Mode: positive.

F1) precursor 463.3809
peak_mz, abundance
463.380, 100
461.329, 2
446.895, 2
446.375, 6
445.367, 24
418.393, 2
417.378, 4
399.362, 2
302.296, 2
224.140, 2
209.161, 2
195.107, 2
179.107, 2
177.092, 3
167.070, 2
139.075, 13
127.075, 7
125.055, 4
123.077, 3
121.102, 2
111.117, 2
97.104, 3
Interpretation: Tentative composition C29H51O4+. RT 11.9 min.
Peak assignments: 111.117 = C8H15+; 121.102 = C9H13+; 127.075 = C7H11O2+; 139.075 = C8H11O2+; 167.070 = C9H11O3+; 177.092 = C11H13O2+; 179.107 = C11H15O2+; 399.362 = C28H47O+ (CH2O2 + H2O lost); 445.367 = C29H49O3+ (H2O lost); 463.380 = C29H51O4+ precursor

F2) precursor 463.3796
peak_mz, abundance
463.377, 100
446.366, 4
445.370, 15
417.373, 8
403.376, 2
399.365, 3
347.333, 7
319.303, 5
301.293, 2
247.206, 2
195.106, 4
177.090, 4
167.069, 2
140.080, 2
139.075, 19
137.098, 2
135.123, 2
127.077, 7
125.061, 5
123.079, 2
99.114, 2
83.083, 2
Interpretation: The ion is C29H51O4+. RT 11.9 min.
Peak assignments: 125.061 = C7H9O2+; 127.077 = C7H11O2+; 139.075 = C8H11O2+; 177.090 = C11H13O2+; 247.206 = C17H27O+; 347.333 = C24H43O+; 399.365 = C28H47O+ (CH2O2 + H2O lost); 417.373 = C28H49O2+ (CH2O2 lost); 445.370 = C29H49O3+ (H2O lost); 463.377 = C29H51O4+ precursor

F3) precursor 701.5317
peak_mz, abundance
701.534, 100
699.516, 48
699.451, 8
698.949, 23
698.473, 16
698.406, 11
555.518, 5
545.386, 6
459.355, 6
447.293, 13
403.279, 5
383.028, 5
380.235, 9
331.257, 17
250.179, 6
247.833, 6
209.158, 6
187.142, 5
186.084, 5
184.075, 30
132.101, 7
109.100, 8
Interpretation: Not annotated. RT 12.1 min.

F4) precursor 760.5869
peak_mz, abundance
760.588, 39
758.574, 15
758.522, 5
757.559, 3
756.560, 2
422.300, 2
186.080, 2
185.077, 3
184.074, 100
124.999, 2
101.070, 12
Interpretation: PC 34:1, C42H82NO8P, [M+H]+; phosphatidylcholine by its class-specific fragments. Only the total of carbons and double bonds is known. RT 12.1 min.
Peak assignments: 184.074 = C5H15NO4P+; 760.588 = C42H83NO8P+ precursor

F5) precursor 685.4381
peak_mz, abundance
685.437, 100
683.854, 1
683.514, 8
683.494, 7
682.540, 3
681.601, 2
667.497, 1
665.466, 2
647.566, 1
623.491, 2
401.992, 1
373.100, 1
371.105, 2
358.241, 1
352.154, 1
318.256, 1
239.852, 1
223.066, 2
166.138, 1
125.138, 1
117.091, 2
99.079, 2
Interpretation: Unassigned. RT 12.1 min.

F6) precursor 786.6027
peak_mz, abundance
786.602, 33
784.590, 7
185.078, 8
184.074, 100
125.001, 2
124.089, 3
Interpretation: [M+H]+ of PC 36:2, C44H84NO8P (rule-based lipid annotation). RT 12.3 min.
Peak assignments: 184.074 = C5H15NO4P+; 786.602 = C44H85NO8P+ precursor

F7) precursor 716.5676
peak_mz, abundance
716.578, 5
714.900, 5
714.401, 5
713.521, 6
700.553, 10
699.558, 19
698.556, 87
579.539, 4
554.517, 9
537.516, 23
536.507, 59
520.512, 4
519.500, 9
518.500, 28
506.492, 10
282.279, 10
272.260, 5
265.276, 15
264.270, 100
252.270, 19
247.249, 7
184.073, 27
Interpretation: Likely formula C40H77NO9 ([M+H]+, ion C40H78NO9+). Class: Sphingolipids. RT 12.3 min.
Peak assignments: 252.270 = C17H34N+; 264.270 = C18H34N+; 272.260 = C16H34NO2+; 282.279 = C18H36NO+; 506.492 = C33H64NO2+; 536.507 = C34H66NO3+; 554.517 = C34H68NO4+; 698.556 = C40H76NO8+ (H2O lost)

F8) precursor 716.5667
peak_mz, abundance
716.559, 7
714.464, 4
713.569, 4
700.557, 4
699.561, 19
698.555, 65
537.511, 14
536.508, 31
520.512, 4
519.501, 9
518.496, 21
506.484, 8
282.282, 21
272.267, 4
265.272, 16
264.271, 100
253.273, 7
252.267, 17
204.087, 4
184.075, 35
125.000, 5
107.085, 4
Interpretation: C40H77NO9, [M+H]+: HexCer 34:1;O3 or an isomer (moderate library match). RT 12.4 min.
Peak assignments: 184.075 = C12H10NO+; 252.267 = C17H34N+; 264.271 = C18H34N+; 282.282 = C18H36NO+; 518.496 = C34H64NO2+; 536.508 = C34H66NO3+; 698.555 = C40H76NO8+ (H2O lost)

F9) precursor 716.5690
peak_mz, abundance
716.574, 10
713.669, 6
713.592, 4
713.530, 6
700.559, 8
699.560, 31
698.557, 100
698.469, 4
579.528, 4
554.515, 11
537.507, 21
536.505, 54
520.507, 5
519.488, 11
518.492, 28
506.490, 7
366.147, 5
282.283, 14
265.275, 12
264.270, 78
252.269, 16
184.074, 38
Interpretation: Ion C40H78NO9+; neutral C40H77NO9, RDBE 3; structure open. RT 12.4 min.
Peak assignments: 252.269 = C17H34N+; 264.270 = C18H34N+; 506.490 = C33H64NO2+; 518.492 = C34H64NO2+; 520.507 = C34H66NO2+; 536.505 = C34H66NO3+; 554.515 = C34H68NO4+; 698.557 = C40H76NO8+ (H2O lost); 716.574 = C40H78NO9+ precursor

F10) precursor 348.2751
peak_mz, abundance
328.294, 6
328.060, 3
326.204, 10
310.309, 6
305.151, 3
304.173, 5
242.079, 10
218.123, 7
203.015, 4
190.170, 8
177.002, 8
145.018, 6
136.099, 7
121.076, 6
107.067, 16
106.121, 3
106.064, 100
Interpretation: Not annotated. RT 12.4 min.

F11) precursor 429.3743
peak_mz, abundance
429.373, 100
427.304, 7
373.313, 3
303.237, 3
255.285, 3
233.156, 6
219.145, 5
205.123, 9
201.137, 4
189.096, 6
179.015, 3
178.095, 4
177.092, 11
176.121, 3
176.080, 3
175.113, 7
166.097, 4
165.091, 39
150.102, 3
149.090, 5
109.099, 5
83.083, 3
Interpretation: The ion is C29H49O2+. RT 12.8 min.
Peak assignments: 165.091 = C10H13O2+; 175.113 = C12H15O+; 177.092 = C11H13O2+; 205.123 = C13H17O2+; 233.156 = C15H21O2+; 373.313 = C25H41O2+ (C4H8 lost); 429.373 = C29H49O2+ precursor

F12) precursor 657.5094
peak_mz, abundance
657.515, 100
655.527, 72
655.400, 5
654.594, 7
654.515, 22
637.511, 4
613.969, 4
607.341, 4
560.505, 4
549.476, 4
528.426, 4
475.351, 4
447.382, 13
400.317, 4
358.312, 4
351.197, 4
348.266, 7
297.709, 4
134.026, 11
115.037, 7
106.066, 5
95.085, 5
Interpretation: Unknown. RT 12.8 min.

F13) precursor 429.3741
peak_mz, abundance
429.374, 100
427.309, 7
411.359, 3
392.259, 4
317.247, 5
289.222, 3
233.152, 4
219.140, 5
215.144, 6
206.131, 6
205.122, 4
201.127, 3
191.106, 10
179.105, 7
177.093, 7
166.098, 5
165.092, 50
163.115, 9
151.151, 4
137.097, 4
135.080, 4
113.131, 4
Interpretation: Likely formula C29H48O2 ([M+H]+, ion C29H49O2+). Class: Prenol lipids. RT 12.8 min.
Candidates for C29H48O2 [M+H]+, with the chance of each: Cc1c(C)c2c(c(C)c1O)C=CC(C)(CCCC(C)CCCC(C)CCCC(C)C)O2 30%; C=C(C)C(CCC(C)CCCC(C)C)CCC1(C)CCc2c(C)c(O)c(C)c(C)c2O1 6%; other 64%
Peak assignments: 113.131 = C8H17+; 135.080 = C9H11O+; 137.097 = C9H13O+; 165.092 = C10H13O2+; 191.106 = C12H15O2+; 201.127 = C14H17O+; 205.122 = C13H17O2+; 215.144 = C15H19O+; 317.247 = C21H33O2+; 429.374 = C29H49O2+ precursor

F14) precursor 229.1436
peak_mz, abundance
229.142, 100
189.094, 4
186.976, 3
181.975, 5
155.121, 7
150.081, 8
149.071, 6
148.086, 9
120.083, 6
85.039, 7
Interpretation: No confident match or formula. RT 12.8 min.

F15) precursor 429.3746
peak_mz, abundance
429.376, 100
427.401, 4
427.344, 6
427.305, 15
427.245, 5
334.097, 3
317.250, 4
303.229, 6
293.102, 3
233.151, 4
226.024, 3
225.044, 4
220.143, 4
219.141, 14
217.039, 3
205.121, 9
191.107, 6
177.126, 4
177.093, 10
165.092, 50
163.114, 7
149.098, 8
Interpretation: The ion is C29H49O2+. RT 12.8 min.
Peak assignments: 165.092 = C10H13O2+; 177.126 = C12H17O+; 191.107 = C12H15O2+; 205.121 = C13H17O2+; 317.250 = C21H33O2+; 429.376 = C29H49O2+ precursor

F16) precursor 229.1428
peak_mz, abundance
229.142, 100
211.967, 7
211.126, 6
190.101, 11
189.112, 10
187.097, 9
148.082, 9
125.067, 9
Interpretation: Not annotated. RT 12.8 min.

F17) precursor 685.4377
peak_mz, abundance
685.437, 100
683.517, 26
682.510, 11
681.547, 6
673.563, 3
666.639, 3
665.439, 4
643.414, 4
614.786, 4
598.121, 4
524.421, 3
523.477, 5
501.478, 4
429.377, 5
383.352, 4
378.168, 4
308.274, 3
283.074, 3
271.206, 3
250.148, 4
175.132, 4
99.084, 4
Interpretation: Unknown. RT 12.8 min.

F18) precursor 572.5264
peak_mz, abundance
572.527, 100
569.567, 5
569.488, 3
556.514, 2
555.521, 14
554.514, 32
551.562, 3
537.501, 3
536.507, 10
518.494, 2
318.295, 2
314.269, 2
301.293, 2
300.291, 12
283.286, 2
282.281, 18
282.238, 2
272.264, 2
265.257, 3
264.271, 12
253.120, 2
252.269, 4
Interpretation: Likely formula C34H69NO5 ([M+H]+, ion C34H70NO5+). RT 12.9 min.
Peak assignments: 252.269 = C17H34N+; 264.271 = C18H34N+; 282.281 = C18H36NO+; 300.291 = C18H38NO2+; 314.269 = C18H36NO3+; 518.494 = C34H64NO2+ (3 H2O lost); 536.507 = C34H66NO3+ (2 H2O lost); 554.514 = C34H68NO4+ (H2O lost); 572.527 = C34H70NO5+ precursor

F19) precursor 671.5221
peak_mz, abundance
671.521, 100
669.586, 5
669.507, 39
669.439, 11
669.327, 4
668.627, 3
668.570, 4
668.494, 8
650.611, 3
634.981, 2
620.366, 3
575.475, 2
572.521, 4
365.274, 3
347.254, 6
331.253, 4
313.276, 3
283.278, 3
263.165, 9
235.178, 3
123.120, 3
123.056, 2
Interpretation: No annotation. RT 12.9 min.

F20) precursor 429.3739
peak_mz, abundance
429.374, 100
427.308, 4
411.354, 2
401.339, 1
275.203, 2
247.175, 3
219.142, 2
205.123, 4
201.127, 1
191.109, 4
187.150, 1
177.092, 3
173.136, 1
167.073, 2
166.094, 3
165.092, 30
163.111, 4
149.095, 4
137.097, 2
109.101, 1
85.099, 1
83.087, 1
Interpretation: The ion is C29H49O2+. Class: Prenol lipids. RT 13.0 min.
Candidates for C29H48O2 [M+H]+, with the chance of each: Cc1c(C)c2c(c(C)c1O)CCC(C)(C=CCC(C)CCCC(C)CCCC(C)C)O2 26%; other 74%
Peak assignments: 83.087 = C6H11+; 109.101 = C8H13+; 137.097 = C9H13O+; 149.095 = C10H13O+; 163.111 = C11H15O+; 165.092 = C10H13O2+; 177.092 = C11H13O2+; 201.127 = C14H17O+; 205.123 = C13H17O2+; 275.203 = C18H27O2+; 401.339 = C27H45O2+ (C2H4 lost); 429.374 = C29H49O2+ precursor

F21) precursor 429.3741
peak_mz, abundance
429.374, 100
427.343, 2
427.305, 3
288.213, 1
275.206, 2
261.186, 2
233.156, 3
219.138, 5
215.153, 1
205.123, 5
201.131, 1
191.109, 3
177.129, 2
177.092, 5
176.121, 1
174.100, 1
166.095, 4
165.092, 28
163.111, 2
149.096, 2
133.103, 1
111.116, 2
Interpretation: The ion is C29H49O2+. RT 13.0 min.
Peak assignments: 111.116 = C8H15+; 133.103 = C10H13+; 149.096 = C10H13O+; 163.111 = C11H15O+; 165.092 = C10H13O2+; 177.092 = C11H13O2+; 205.123 = C13H17O2+; 219.138 = C14H19O2+; 261.186 = C17H25O2+; 429.374 = C29H49O2+ precursor

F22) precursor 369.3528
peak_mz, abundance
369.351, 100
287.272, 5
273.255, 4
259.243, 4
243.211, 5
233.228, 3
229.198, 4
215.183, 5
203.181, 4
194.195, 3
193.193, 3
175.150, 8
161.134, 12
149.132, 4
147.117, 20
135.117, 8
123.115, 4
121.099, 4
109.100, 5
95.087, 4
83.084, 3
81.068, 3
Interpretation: The ion is C27H45+. Class: Steroids and steroid derivatives. RT 13.3 min.
Peak assignments: 83.084 = C6H11+; 95.087 = C7H11+; 109.100 = C8H13+; 135.117 = C10H15+; 147.117 = C11H15+; 149.132 = C11H17+; 161.134 = C12H17+; 203.181 = C15H23+; 233.228 = C17H29+; 243.211 = C18H27+; 259.243 = C19H31+; 287.272 = C21H35+ (C6H10 lost); 369.351 = C27H45+ precursor

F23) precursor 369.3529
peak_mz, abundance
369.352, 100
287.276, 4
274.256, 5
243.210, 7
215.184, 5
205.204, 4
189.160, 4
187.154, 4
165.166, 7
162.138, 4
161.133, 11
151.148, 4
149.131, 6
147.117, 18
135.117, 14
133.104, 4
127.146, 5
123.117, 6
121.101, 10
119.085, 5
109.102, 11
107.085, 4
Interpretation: The ion is C27H45+. Class: Steroids and steroid derivatives. RT 13.3 min.
Peak assignments: 107.085 = C8H11+; 109.102 = C8H13+; 119.085 = C9H11+; 121.101 = C9H13+; 123.117 = C9H15+; 135.117 = C10H15+; 147.117 = C11H15+; 149.131 = C11H17+; 151.148 = C11H19+; 161.133 = C12H17+; 243.210 = C18H27+; 287.276 = C21H35+ (C6H10 lost); 369.352 = C27H45+ precursor

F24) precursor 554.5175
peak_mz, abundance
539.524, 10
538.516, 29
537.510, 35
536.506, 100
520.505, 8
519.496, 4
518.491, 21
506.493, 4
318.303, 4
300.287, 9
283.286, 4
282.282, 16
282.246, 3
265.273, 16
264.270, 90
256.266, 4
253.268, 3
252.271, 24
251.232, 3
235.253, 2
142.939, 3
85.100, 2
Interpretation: Likely formula C34H67NO4 ([M+H]+, ion C34H68NO4+). Class: Organooxygen compounds. RT 13.3 min.
Peak assignments: 264.270 = C18H34N+; 282.282 = C18H36NO+; 518.491 = C34H64NO2+ (2 H2O lost); 536.506 = C34H66NO3+ (H2O lost)

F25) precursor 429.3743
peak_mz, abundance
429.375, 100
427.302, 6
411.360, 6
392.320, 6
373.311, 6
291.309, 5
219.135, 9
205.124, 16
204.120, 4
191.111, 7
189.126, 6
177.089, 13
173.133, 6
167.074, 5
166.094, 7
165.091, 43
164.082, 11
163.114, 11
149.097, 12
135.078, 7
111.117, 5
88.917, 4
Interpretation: The ion is C29H49O2+. RT 13.6 min.
Peak assignments: 111.117 = C8H15+; 149.097 = C10H13O+; 165.091 = C10H13O2+; 173.133 = C13H17+; 205.124 = C13H17O2+; 373.311 = C25H41O2+ (C4H8 lost); 411.360 = C29H47O+ (H2O lost); 429.375 = C29H49O2+ precursor

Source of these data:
Species: Mus musculus
Acquired on: maXis
Study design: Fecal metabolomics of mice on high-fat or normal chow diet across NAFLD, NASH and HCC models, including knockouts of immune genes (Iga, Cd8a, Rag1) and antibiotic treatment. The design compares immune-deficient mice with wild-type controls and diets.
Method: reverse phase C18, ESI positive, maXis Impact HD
Strain: C57Bl/6
Treatment: high-fat diet
Genotype: Iga knockout
Health: obese no IgA
Antibiotics: none
Time: 11 months
Material: feces
Extract: ethanol-water (9:1)
Title: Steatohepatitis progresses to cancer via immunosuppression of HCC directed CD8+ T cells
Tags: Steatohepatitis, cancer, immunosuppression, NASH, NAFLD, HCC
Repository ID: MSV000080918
